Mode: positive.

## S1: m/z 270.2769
95.084 24
97.098 14
97.108 9
98.983 13
99.115 9
100.074 17
102.089 208 C5H12NO+
109.065 10
110.104 9
120.973 10
123.119 18
125.095 14
147.113 10
158.153 840 C9H20NO+
159.157 97
160.159 16
164.984 12
197.115 10
212.144 11
214.216 36 C13H28NO+ (C4H8 lost)
215.218 13
218.195 9
224.137 11
252.228 15
255.938 9
267.194 47
268.198 13
270.279 999 C17H36NO+ (precursor)
Best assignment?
Likely formula C17H35NO ([M+H]+, ion C17H36NO+). (p = 0.95). Retention 671 s.
Ranked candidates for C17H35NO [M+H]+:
N-octylnonanamide, CCCCCCCCNC(=O)CCCCCCCC, p=0.14
N-(2-ethylhexyl)-3,5,5-trimethylhexanamide, CCCCC(CC)CNC(=O)CC(C)CC(C)(C)C, p=0.09
7-methyl-N-octyloctanamide, CCCCCCCCNC(=O)CCCCCC(C)C, p=0.06
none of these, p=0.71

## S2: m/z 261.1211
96.042 54
97.967 23
98.058 234 C5H8NO+
102.054 26
105.044 25 C6H5N2+
107.047 999 C7H7O+
108.050 82
110.070 233
113.069 83 C5H9N2O+
118.942 26
119.048 95 C8H7O+
120.050 23
120.079 35
136.075 707 C8H10NO+
137.079 69
141.957 29
143.119 21
146.060 21
147.042 27 C9H7O2+
153.065 45 C7H9N2O2+
154.072 209
155.081 200 C7H11N2O2+
160.987 26
188.108 38
201.178 22
227.114 70
233.128 29 C13H17N2O2+ (CO lost)
261.124 85
Identity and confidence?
Formula C14H16N2O3, ion [M+H]+. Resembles cyclo(tyrosyl-prolyl) (O=C1NC(Cc2ccc(O)cc2)C(=O)N2CCCC12) but not peak for peak; possibly an isomer. Compound class: Organic acids and derivatives / Carboxylic acids and derivatives. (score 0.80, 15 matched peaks). Retention 97 s.

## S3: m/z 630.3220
120.079 30
129.101 70 C6H13N2O+
130.049 18
147.075 156 C5H11N2O3+
211.143 13
217.120 22
222.124 27
227.103 48
240.134 73
244.129 999
245.131 131
304.164 13
309.195 12
312.193 13
314.171 16
337.187 17
359.208 19
369.192 65
370.195 18
387.203 61
391.197 103
392.201 25
411.258 15
456.261 18
484.255 35
627.371 36
628.375 12
630.325 552 C30H44N7O8+ (precursor)
What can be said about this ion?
Likely formula C30H43N7O8 ([M+H]+, ion C30H44N7O8+). Class: Polypeptides. (p = 0.99). Retention 235 s.
Ranked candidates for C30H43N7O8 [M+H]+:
NCCCCC(NC(=O)C1CCC(=O)N1)C(=O)NC(Cc1ccccc1)C(=O)N1CCCC1C(=O)NC(CCC(N)=O)C(=O)O (in silico), p=0.23
none of these, p=0.77

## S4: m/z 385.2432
110.070 31
116.069 13
118.085 12
120.080 12
127.085 397 C6H11N2O+
128.088 21
129.100 16
143.116 41 C7H15N2O+
155.080 395 C7H11N2O2+
156.083 25
169.133 69 C9H17N2O+
171.113 42 C8H15N2O2+
183.148 12
211.144 14
215.139 999
216.142 96
217.145 11
226.155 26
240.171 16
254.150 15
255.135 25
268.166 24
272.160 292
273.162 37
286.175 11
339.238 14
385.244 17 C18H33N4O5+ (precursor)
What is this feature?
Likely formula C18H32N4O5 ([M+H]+, ion C18H33N4O5+). Class: Polypeptides. (p = 0.98). Retention 239 s.
Ranked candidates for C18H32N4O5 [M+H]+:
CCC(C)C(N)C(=O)NCC(=O)N1CCCC1C(=O)NC(C(=O)O)C(C)C (in silico), p=0.11
CC(C)CC(N)C(=O)NCC(=O)N1CCCC1C(=O)NC(C(=O)O)C(C)C (in silico), p=0.11
none of these, p=0.78

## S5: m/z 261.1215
96.043 33
98.058 227 C5H8NO+
99.060 13
105.043 15 C6H5N2+
107.047 999 C7H7O+ hydroxybenzyl
108.051 77
109.075 17
113.070 140 C5H9N2O+
115.086 10
118.064 12 C8H8N+
119.048 111 C8H7O+
120.079 16
121.064 17
127.086 19 C6H11N2O+
129.102 13
136.074 766 C8H10NO+ tyrosine immonium
137.078 77
147.044 31 C9H7O2+
153.065 36 C7H9N2O2+ (*C1NC(=O)C2CCCN2C1=O)
154.073 227
155.080 202 C7H11N2O2+ (*C1NC(=O)C2CCCN2C1=O)
156.083 17
188.108 42
233.128 38 C13H17N2O2+ (CO lost)
261.123 142 C14H17N2O3+ (precursor)
Which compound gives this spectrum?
[M+H]+, C14H16N2O3, O=C1NC(Cc2ccc(O)cc2)C(=O)N2CCCC12, cyclo(tyrosyl-prolyl) [level 2]. Compound class: Carboxylic acids and derivatives. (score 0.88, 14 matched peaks). Retention 140 s.

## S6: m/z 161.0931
102.044 60
103.053 385 C8H7+ (C3H6O lost)
105.043 68
105.068 999 C8H9+ (C3H4O lost)
113.963 70
115.054 201 C9H7+ (C2H6O lost)
116.055 60
117.070 121 C9H9+ (C2H4O lost)
121.063 980 C8H9O+ (C3H4 lost)
122.069 90
123.066 87
127.054 51 C10H7+ (CH6O lost)
128.060 319
129.069 193 C10H9+ (CH4O lost)
130.065 54
131.047 908 C9H7O+ (C2H6 lost)
131.081 142
132.055 139
133.065 56
133.101 77 C10H13+ (CO lost)
135.157 56
143.076 125
144.080 133
145.064 235 C10H9O+ (CH4 lost)
146.072 942
147.074 122
155.057 85
161.095 517 C11H13O+ (precursor)
Best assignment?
Composition C11H13O+; not identified further. (p = 1.00). Retention 619 s.

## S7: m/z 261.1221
96.043 52 C5H6NO+
98.058 239 C5H8NO+
99.061 21
105.043 17 C6H5N2+
107.048 999 C7H7O+ hydroxybenzyl
108.051 88
109.074 12
110.070 19
113.069 127 C5H9N2O+
118.063 22 C8H8N+
119.048 81 C8H7O+
120.051 15
120.079 23
121.063 11 C8H9O+
125.070 10 C6H9N2O+
127.085 16 C6H11N2O+
129.100 17
136.075 734 C8H10NO+ tyrosine immonium
137.078 53
147.043 39 C9H7O2+
153.065 25 C7H9N2O2+ (*C1NC(=O)C2CCCN2C1=O)
154.073 206
155.080 197 C7H11N2O2+ (*C1NC(=O)C2CCCN2C1=O)
156.083 17
164.070 11 C9H10NO2+ (C5H7NO lost)
188.107 32 C12H14NO+ (C2H3NO2 lost)
233.128 44 C13H17N2O2+ (CO lost)
261.123 129 C14H17N2O3+ (precursor)
Best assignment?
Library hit: cyclo(tyrosyl-prolyl); C14H16N2O3; [M+H]+; O=C1NC(Cc2ccc(O)cc2)C(=O)N2CCCC12. (Carboxylic acids and derivatives). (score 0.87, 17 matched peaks). Retention 139 s.

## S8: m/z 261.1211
95.047 13 C6H7O+ (*c1ccc(O)cc1)
96.042 29
98.058 262 C5H8NO+
107.047 999 C7H7O+ hydroxybenzyl
108.051 79
112.025 10
113.069 125 C5H9N2O+
118.064 10 C8H8N+
119.048 106 C8H7O+
120.052 20
120.080 11
121.063 15
122.059 11
129.100 11
136.075 784 C8H10NO+ tyrosine immonium
137.077 68
147.043 53 C9H7O2+
153.065 29 C7H9N2O2+ (*C1NC(=O)C2CCCN2C1=O)
154.073 257
155.080 203 C7H11N2O2+ (*C1NC(=O)C2CCCN2C1=O)
156.083 19
164.069 13
188.106 35 C12H14NO+ (C2H3NO2 lost)
233.129 35 C13H17N2O2+ (CO lost)
234.129 10
261.123 148 C14H17N2O3+ (precursor)
Best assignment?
C14H16N2O3, seen as [M+H]+. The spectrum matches cyclo(tyrosyl-prolyl), Oc1ccc(CC2NC(=O)C3CCCN3C2=O)cc1 (MSI level 2). Compound class: Organic acids and derivatives > Carboxylic acids and derivatives. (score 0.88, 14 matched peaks). Retention 145 s.

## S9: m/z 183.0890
97.968 6
114.045 16
115.053 583 C9H7+ (C3H4N2 lost)
116.056 68
117.057 7
128.060 14
129.069 14
140.049 28 C10H6N+ (C2H5N lost)
141.055 24
142.064 87 C10H8N+ (C2H3N lost)
143.068 12
154.064 18
155.071 13
156.080 11
166.065 6
167.061 21
168.068 104
169.074 9
181.076 20
183.091 999 C12H11N2+ (precursor)
What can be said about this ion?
[M+H]+ of C12H10N2: Harman, Cc1nccc2c1[nH]c1ccccc12. Class: Harmala alkaloids. (p = 0.93). Retention 248 s.
Ranked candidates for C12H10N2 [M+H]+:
Harman, Cc1nccc2c1[nH]c1ccccc12, p=0.93
none of these, p=0.07

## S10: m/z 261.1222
96.043 32 C5H6NO+
98.058 209 C5H8NO+
107.047 999 C7H7O+ hydroxybenzyl
108.051 70
110.059 15 C6H8NO+
113.069 146 C5H9N2O+
118.063 11 C8H8N+
119.048 90 C8H7O+
120.078 46
121.062 10 C8H9O+
122.059 11 C7H8NO+
125.071 17 C6H9N2O+
129.101 17
136.074 629 C8H10NO+ tyrosine immonium
137.078 77
147.042 53 C9H7O2+
153.067 27 C12H9+
154.073 214
155.080 191 C7H11N2O2+ (*C1NC(=O)C2CCCN2C1=O)
156.082 20
164.069 16 C9H10NO2+ (C5H7NO lost)
186.092 10
188.107 28 C12H14NO+ (C2H3NO2 lost)
233.129 31 C13H17N2O2+ (CO lost)
261.123 127 C14H17N2O3+ (precursor)
Which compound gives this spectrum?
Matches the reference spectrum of cyclo(tyrosyl-prolyl). Formula C14H16N2O3, ion [M+H]+, structure c1(CC2NC(=O)C3CCCN3C2=O)ccc(O)cc1. (Carboxylic acids and derivatives). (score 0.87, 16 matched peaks). Retention 128 s.

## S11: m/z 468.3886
95.085 12
107.965 31
121.098 12
128.953 12
129.986 16
133.085 760
134.090 31
140.068 27
151.094 31
161.097 13
176.996 15
177.112 293
178.112 21
195.124 59
197.977 18
213.964 13
235.126 17
239.149 77 C10H23O6+
242.993 12
243.934 12
266.935 15
283.175 999 C12H27O7+
283.244 14
284.177 61
285.181 32
308.947 15
429.151 24
468.382 13 C24H54NO7+ (precursor)
Identity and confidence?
Likely formula C24H50O7 ([M+NH4]+, ion C24H54NO7+). Class: Organooxygen compounds. (p = 0.95). Retention 679 s.
Ranked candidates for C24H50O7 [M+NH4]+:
Hexaethylene glycol monododecyl ether, CCCCCCCCCCCCOCCOCCOCCOCCOCCOCCO, p=0.30
CCCCCCCCCCC(C)OCCOCCOCCOCCOCCOCCO (in silico), p=0.07
CC(C)CC(C)CC(CC(C)C)OCCOCCOCCOCCOCCOCCO, p=0.07
none of these, p=0.56

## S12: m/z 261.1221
96.043 45
98.058 243 C5H8NO+
99.062 20
107.047 999 C7H7O+ hydroxybenzyl
108.051 85
113.069 130 C5H9N2O+
114.052 10 C5H8NO2+
119.047 121 C8H7O+
121.063 11
122.059 10
127.085 15 C6H11N2O+
136.074 716 C8H10NO+ tyrosine immonium
137.077 69
147.043 51 C9H7O2+
153.066 25 C7H9N2O2+ (*C1NC(=O)C2CCCN2C1=O)
154.072 242
155.080 208 C7H11N2O2+ (*C1NC(=O)C2CCCN2C1=O)
156.083 12
164.070 11
188.106 42 C12H14NO+ (C2H3NO2 lost)
233.128 33 C13H17N2O2+ (CO lost)
261.123 135 C14H17N2O3+ (precursor)
Which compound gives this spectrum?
Putatively cyclo(tyrosyl-prolyl) (C14H16N2O3, [M+H]+): O=C1NC(Cc2ccc(O)cc2)C(=O)N2CCCC12. Belongs to Organic acids and derivatives > Carboxylic acids and derivatives. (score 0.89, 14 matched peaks). Retention 141 s.

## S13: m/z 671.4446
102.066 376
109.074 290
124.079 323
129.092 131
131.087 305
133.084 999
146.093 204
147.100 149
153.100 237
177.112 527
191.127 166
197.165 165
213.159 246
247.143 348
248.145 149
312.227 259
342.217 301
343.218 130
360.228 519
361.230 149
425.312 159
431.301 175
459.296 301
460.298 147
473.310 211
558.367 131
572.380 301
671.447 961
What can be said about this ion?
No confident match or formula. Retention 513 s.

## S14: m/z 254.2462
95.083 781 C7H11+
97.099 999 C7H13+
100.073 435
105.070 259 C8H9+
107.047 111
109.097 116
111.117 370 C8H15+
113.094 150 C7H13O+
114.090 338 C6H12NO+
118.086 127
121.097 148
122.103 97
125.096 118 C8H13O+
128.105 511 C7H14NO+
135.114 296 C10H15+
139.111 130 C9H15O+
149.133 106
150.068 127
154.963 97
156.133 95
163.148 166
167.143 160 C11H19O+ (C5H13N lost)
184.170 166
188.880 95
212.238 113
219.210 106 C16H27+ (H2O + NH3 lost)
236.239 111
254.246 257 C16H32NO+ (precursor)
Which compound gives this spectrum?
Composition C16H32NO+; not identified further. (p = 0.99). Retention 674 s.

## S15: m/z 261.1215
95.047 21 C6H7O+ (*c1ccc(O)cc1)
96.043 17 C5H6NO+
98.058 259 C5H8NO+
99.062 21
105.044 26 C6H5N2+
107.047 999 C7H7O+ hydroxybenzyl
108.051 84
110.069 24
113.069 140 C5H9N2O+
114.054 25 C5H8NO2+
119.048 113 C8H7O+
120.051 22
120.080 23
125.068 15 C6H9N2O+
126.076 14
127.085 19 C6H11N2O+
129.102 14
136.075 758 C8H10NO+ tyrosine immonium
137.077 67
147.043 34 C9H7O2+
147.112 14
153.065 34 C7H9N2O2+ (*C1NC(=O)C2CCCN2C1=O)
154.073 316
155.080 212 C7H11N2O2+ (*C1NC(=O)C2CCCN2C1=O)
156.081 18
188.106 32 C12H14NO+ (C2H3NO2 lost)
233.127 38 C13H17N2O2+ (CO lost)
261.122 125 C14H17N2O3+ (precursor)
Annotation?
[M+H]+ of cyclo(tyrosyl-prolyl) (C14H16N2O3); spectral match. O=C1NC(Cc2ccc(O)cc2)C(=O)N2CCCC12. (Organic acids and derivatives > Carboxylic acids and derivatives). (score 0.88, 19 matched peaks). Retention 108 s.

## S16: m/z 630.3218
120.080 32
129.101 67 C6H13N2O+
130.049 22
147.075 163 C5H11N2O3+
197.128 12
211.144 14
217.119 29
222.124 21
226.118 16
227.102 57
240.134 68
244.129 999
245.131 132
246.135 17
304.165 13
337.188 22
359.207 20
369.192 55
370.194 13
387.203 61
391.198 112
392.201 25
411.258 21
456.261 15
484.255 33
627.371 28
628.370 12
630.325 413 C30H44N7O8+ (precursor)
What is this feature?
Likely formula C30H43N7O8 ([M+H]+, ion C30H44N7O8+). Class: Polypeptides. (p = 0.99). Retention 233 s.
Ranked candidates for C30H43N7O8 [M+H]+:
NCCCCC(NC(=O)C1CCC(=O)N1)C(=O)NC(Cc1ccccc1)C(=O)N1CCCC1C(=O)NC(CCC(N)=O)C(=O)O (in silico), p=0.23
none of these, p=0.77

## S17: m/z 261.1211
96.042 52 C5H6NO+
97.039 12
98.058 255 C5H8NO+
99.062 25
105.043 13 C6H5N2+
107.047 999 C7H7O+ hydroxybenzyl
108.051 67
110.069 18
112.025 21
113.070 105 C5H9N2O+
118.063 13 C8H8N+
119.048 126 C8H7O+
120.078 16
121.062 18 C8H9O+
127.085 30 C6H11N2O+
130.048 12
130.064 11
136.074 784 C8H10NO+ tyrosine immonium
137.077 60
147.042 45 C9H7O2+
153.065 21 C7H9N2O2+ (*C1NC(=O)C2CCCN2C1=O)
154.072 286
155.080 254 C7H11N2O2+ (*C1NC(=O)C2CCCN2C1=O)
156.084 24
164.069 19 C9H10NO2+ (C5H7NO lost)
188.107 47 C12H14NO+ (C2H3NO2 lost)
233.130 41
261.122 114 C14H17N2O3+ (precursor)
Annotation?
C14H16N2O3, seen as [M+H]+. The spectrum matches cyclo(tyrosyl-prolyl), O=C1NC(Cc2ccc(O)cc2)C(=O)N2CCCC12 (MSI level 2). Compound class: Organic acids and derivatives > Carboxylic acids and derivatives. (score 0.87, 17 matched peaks). Retention 106 s.

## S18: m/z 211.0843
98.059 55
114.089 15
115.053 283 C9H7+ (C4H4N2O lost)
116.056 40
119.058 14
139.053 29
140.048 157 C10H6N+ (C3H5NO lost)
141.055 18
142.064 58 C10H8N+ (C3H3NO lost)
154.073 19
166.065 34
167.060 245 C11H7N2+ (C2H4O lost)
168.067 145
169.076 999 C11H9N2+ (C2H2O lost)
170.079 97
185.070 32
192.068 128
193.076 711 C13H9N2+ (H2O lost)
194.078 98
195.083 11
211.087 900 C13H11N2O+ (precursor)
What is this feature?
[M+H]+ of C13H10N2O: 1-acetyl beta carboline, CC(=O)c1nccc2c1[nH]c1ccccc12. Class: Harmala alkaloids. (p = 0.94). Retention 424 s.
Ranked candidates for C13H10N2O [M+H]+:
1-acetyl beta carboline, CC(=O)c1nccc2c1[nH]c1ccccc12, p=0.94
none of these, p=0.06

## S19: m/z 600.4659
107.962 25
118.095 19
124.081 23
131.070 23
133.085 999 C6H13O3+
134.088 54
146.091 23
158.964 37
177.112 446
178.115 59
184.888 25
221.138 79 C10H21O5+
222.142 26
226.952 40
243.942 34
265.164 77 C12H25O6+
283.175 30
309.200 53 C18H29O4+
310.210 21
311.254 28
327.201 75
328.202 26
371.228 60
415.253 940 C18H39O10+
416.258 201
417.261 32
583.437 21
600.467 299 C30H66NO10+ (precursor)
Identity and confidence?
Composition C30H66NO10+; not identified further. Class: Organooxygen compounds. (p = 1.00). Retention 678 s.

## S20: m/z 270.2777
102.089 199 C5H12NO+
103.052 19
103.093 14
105.070 15
107.961 15
121.099 20
123.962 17
128.105 16
135.079 15
145.081 14
149.131 15
158.154 970 C9H20NO+
159.157 45
161.133 14
165.974 16
183.085 14
200.201 30
201.204 14
211.141 17
214.217 37
222.157 15
230.185 14
234.225 14
252.231 39
253.239 17
267.193 76
268.197 27
270.278 999 C17H36NO+ (precursor)
Best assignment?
Likely formula C17H35NO ([M+H]+, ion C17H36NO+). (p = 0.93). Retention 670 s.
Ranked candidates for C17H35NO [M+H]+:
N-octylnonanamide, CCCCCCCCNC(=O)CCCCCCCC, p=0.14
N-(2-ethylhexyl)-3,5,5-trimethylhexanamide, CCCCC(CC)CNC(=O)CC(C)CC(C)(C)C, p=0.09
7-methyl-N-octyloctanamide, CCCCCCCCNC(=O)CCCCCC(C)C, p=0.06
none of these, p=0.71

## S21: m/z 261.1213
95.083 14
96.043 28
98.058 282 C5H8NO+
107.047 999 C7H7O+ hydroxybenzyl
108.050 48
110.069 30
112.026 14
113.070 111 C5H9N2O+
114.053 11 C5H8NO2+
119.048 121 C8H7O+
120.079 10
122.068 11
127.087 16 C6H11N2O+
130.047 10
131.068 11
136.074 692 C8H10NO+ tyrosine immonium
137.077 82
147.043 42 C9H7O2+
153.065 39 C7H9N2O2+ (*C1NC(=O)C2CCCN2C1=O)
154.072 261
155.080 249 C7H11N2O2+ (*C1NC(=O)C2CCCN2C1=O)
156.084 23
164.070 18
188.105 60 C12H14NO+ (C2H3NO2 lost)
233.126 37 C13H17N2O2+ (CO lost)
234.133 10
261.123 132 C14H17N2O3+ (precursor)
Identity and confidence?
Level 2: cyclo(tyrosyl-prolyl) | C14H16N2O3 | [M+H]+ | O=C1NC(Cc2ccc(O)cc2)C(=O)N2CCCC12. Belongs to Carboxylic acids and derivatives. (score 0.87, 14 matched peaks). Retention 104 s.

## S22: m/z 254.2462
95.084 696 C7H11+
97.062 283
97.099 999 C7H13+
100.074 829 C5H10NO+
105.044 143
107.057 177
107.082 211
109.099 208 C8H13+
110.096 147 C7H12N+
111.078 266 C7H11O+
111.113 341
114.089 327 C6H12NO+
114.115 143
115.960 235
121.100 338 C9H13+
124.111 310 C8H14N+
125.094 269 C8H13O+
131.047 150
133.101 153 C10H13+
135.114 280
142.083 170
149.131 228
156.138 170 C9H18NO+ (C7H14 lost)
167.142 140 C11H19O+ (C5H13N lost)
170.156 140
212.237 164 C14H30N+ (C2H2O lost)
237.220 504 C16H29O+ (NH3 lost)
254.249 259
What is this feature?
Composition C16H32NO+; not identified further. (p = 0.98). Retention 672 s.

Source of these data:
Organisms in the study include: Xenorhabdus, Photorhabdus
Acquired on: impact
Study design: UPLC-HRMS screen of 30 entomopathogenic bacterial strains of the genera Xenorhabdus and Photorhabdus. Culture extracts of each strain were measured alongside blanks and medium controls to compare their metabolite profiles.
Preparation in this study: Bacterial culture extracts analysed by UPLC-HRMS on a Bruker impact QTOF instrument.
Title: Xenorhabdus Photorhabdus GoetheUni
